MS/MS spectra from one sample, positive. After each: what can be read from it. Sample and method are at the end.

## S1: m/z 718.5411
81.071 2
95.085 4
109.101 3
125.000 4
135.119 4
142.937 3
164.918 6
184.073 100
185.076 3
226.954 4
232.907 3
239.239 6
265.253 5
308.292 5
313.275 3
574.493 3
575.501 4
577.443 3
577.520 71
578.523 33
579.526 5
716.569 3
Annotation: The ion is C39H77NO8P+. Likely class: Glycerophospholipids. (p = 1.00). Eluted at 10.0 min.
Peaks:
- 577.520 C37H69O4+
- 575.501 C37H67O4+
- 265.253 C18H33O+
- 95.085 C7H11+

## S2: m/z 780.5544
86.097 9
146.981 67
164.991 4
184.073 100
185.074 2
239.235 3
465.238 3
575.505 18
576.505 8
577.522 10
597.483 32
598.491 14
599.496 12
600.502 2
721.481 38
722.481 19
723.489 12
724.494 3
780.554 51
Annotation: The ion is C42H80NNaO8P+. (p = 0.98). Eluted at 10.1 min.
Peaks:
- 780.554 C42H80NNaO8P+ precursor
- 598.491 C33H70NNaO4P+
- 146.981 C2H5NaO4P+
- 86.097 C5H12N+

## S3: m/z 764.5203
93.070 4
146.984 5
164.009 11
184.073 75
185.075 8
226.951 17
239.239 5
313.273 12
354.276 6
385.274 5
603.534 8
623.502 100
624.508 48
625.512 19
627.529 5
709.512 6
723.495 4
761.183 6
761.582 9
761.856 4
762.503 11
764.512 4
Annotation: The ion is C43H75NO8P+. (p = 0.99). Eluted at 10.3 min.
Peaks:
- 623.502 C41H67O4+
- 603.534 C39H71O4+
- 385.274 C25H37O3+
- 354.276 C17H41NO4P+
- 313.273 C19H37O3+
- 146.984 C4H4O4P+
- 93.070 C7H9+

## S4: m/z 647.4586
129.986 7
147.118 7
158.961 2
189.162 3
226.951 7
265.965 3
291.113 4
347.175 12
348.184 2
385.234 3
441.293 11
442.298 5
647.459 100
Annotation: Ion C42H64O3P+, likely [M+H]+ of C42H63O3P; structure open. (p = 0.94). Eluted at 10.8 min.
Chance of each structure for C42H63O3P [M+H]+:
- Irgafos 168, CC(C)(C)c1ccc(OP(Oc2ccc(C(C)(C)C)cc2C(C)(C)C)Oc2ccc(C(C)(C)C)cc2C(C)(C)C)c(C(C)(C)C)c1 (0.30)
- tris(3,5-ditert-butylphenyl) phosphite, CC(C)(C)c1cc(OP(Oc2cc(C(C)(C)C)cc(C(C)(C)C)c2)Oc2cc(C(C)(C)C)cc(C(C)(C)C)c2)cc(C(C)(C)C)c1 (0.03)
- none of these (0.67)
Peaks:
- 647.459 C42H64O3P+ precursor
- 348.184 C20H29O3P+•
- 347.175 C20H28O3P+
- 291.113 C16H20O3P+

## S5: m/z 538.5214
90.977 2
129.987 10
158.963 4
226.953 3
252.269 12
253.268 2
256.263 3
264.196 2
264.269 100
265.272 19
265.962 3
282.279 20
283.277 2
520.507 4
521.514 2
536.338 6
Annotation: ceramide; Cer 18:1;O2/16:0; C34H67NO3; [M+H]+. Double-bond positions are not determined. Eluted at 10.9 min.
Peaks:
- 520.507 C34H66NO2+
- 282.279 C18H36NO+
- 264.269 C18H34N+
- 252.269 C17H34N+

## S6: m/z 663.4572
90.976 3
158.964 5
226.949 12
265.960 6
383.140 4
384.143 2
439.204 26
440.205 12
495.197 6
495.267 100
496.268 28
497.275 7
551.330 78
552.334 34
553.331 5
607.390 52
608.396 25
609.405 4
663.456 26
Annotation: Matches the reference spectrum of Tris(2,4-di-tert-butylphenyl)phosphate. Formula C42H63O4P, ion [M+H]+, structure CC(C)(C)c1ccc(OP(=O)(Oc2ccc(C(C)(C)C)cc2C(C)(C)C)Oc2ccc(C(C)(C)C)cc2C(C)(C)C)c(C(C)(C)C)c1. A positional isomer or stereoisomer could give the same spectrum. Eluted at 11.4 min.
Peaks:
- 663.456 C42H64O4P+ precursor
- 607.390 C38H56O4P+
- 551.330 C34H48O4P+
- 495.267 C30H40O4P+
- 439.204 C26H32O4P+
- 383.140 C22H24O4P+

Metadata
Sample origin: Mus musculus
MS platform: impact
Preparation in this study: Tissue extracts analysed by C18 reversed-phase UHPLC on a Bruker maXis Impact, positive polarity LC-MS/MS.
Material: vagina
Method: C18 RP-UHPLC positive maXis Impact
Tags: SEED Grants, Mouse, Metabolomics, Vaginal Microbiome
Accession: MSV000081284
